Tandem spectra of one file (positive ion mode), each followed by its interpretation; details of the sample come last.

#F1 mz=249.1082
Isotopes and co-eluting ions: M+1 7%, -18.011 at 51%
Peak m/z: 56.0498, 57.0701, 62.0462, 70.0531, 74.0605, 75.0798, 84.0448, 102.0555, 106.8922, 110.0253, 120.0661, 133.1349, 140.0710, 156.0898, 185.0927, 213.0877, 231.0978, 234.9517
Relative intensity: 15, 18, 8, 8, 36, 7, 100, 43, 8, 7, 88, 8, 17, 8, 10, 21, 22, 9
ion: C3H6N+, -, -, -, C3H8NO+, -, C4H6NO+, C4H8NO2+, -, -, C4H10NO3+, -, C7H10NO2+, -, C8H13N2O3+ (loss of CH2O2 + H2O), C9H13N2O4+ (loss of 2 H2O), C9H15N2O5+ (loss of H2O), -
-> Tentative: Glu-Thr (C9H16N2O6, [M+H]+), CC(O)C(NC(=O)C(N)CCC(=O)O)C(=O)O, or a close isomer. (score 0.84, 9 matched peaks). Observed at 1.4 min. Energy setting: 35.

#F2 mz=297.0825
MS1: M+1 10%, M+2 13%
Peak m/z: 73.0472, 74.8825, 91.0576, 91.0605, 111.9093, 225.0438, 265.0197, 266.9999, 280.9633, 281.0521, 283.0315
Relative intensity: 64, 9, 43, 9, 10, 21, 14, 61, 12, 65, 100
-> Unknown. Observed at 1.4 min. Energy setting: 35.

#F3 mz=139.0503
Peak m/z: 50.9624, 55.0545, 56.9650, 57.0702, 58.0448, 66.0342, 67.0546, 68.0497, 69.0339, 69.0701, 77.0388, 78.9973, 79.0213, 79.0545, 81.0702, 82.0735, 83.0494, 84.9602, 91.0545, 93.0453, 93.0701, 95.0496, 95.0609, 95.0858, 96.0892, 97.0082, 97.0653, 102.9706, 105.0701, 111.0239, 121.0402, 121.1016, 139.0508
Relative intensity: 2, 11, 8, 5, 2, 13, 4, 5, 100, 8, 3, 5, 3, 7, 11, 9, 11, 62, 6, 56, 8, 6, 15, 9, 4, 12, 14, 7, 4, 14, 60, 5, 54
ion: -, C4H7+ (loss of C2N2O2), -, -, -, C4H4N+ (loss of C2H3NO2), C5H7+ (loss of CN2O2), C4H6N+ (loss of C2HNO2), C4H5O+ (loss of C2H2N2O), -, -, -, -, -, -, -, C5H7O+ (loss of CN2O), -, -, C5H5N2+ (loss of CH2O2), -, -, C5H7N2+ (loss of CO2), -, -, -, -, -, -, -, C6H5N2O+ (loss of H2O), -, precursor
-> Ion C6H7N2O2+, likely [M+H]+ of C6H6N2O2; structure open. Observed at 1.4 min. Energy setting: 35.
Candidates for C6H6N2O2 [M+H]+, with the chance of each: Urocanic acid, O=C(O)C=Cc1cnc[nH]1 44%; 2-(1H-pyrimidin-6-ylidene)acetic acid, O=C(O)C=C1C=CN=CN1 10%; 2-cyanoethyl-isoxazolin-5-one, N#CCCC1=NOC(=O)C1 3%; 1H-1,4-diazepine-7-carboxylic acid, O=C(O)C1=CC=NC=CN1 3%; 3-imino-4H-pyridine-2-carboxylic acid, N=C1CC=CN=C1C(=O)O 3%; not listed 37%

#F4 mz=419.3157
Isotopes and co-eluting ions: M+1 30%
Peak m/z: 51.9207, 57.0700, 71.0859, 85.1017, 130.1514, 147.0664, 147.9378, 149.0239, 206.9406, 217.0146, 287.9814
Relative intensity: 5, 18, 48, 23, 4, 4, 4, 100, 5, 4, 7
ion: -, C4H9+, C5H11+, C6H13+, -, C6H11O4+, -, C8H5O3+, -, -, -
-> Level 4: C26H42O4 | [M+H]+. Observed at 1.4 min. Energy setting: 35.

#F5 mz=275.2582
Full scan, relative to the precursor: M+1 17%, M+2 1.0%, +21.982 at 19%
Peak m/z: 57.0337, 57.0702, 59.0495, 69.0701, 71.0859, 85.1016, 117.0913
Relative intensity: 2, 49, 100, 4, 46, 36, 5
ion: -, C4H9+, C3H7O+, -, C5H11+, C6H13+, C6H13O2+
-> Ion C16H35O3+, likely [M+H]+ of C16H34O3; structure open. Observed at 1.4 min. Energy setting: 35.
Candidates for C16H34O3 [M+H]+, with the chance of each: 1-(1-decoxypropan-2-yloxy)propan-2-ol, CCCCCCCCCCOCC(C)OCC(C)O 11%; CC(C)CCCC(C)CCOCC(C)OCC(C)O (in silico) 8%; not listed 81%

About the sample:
Source: Vibrio cholerae
Mass spectrometer: Thermo Fusion Orbitrap
Method: rp pos
Strain: N16961 background
Material: bacterial cells
Run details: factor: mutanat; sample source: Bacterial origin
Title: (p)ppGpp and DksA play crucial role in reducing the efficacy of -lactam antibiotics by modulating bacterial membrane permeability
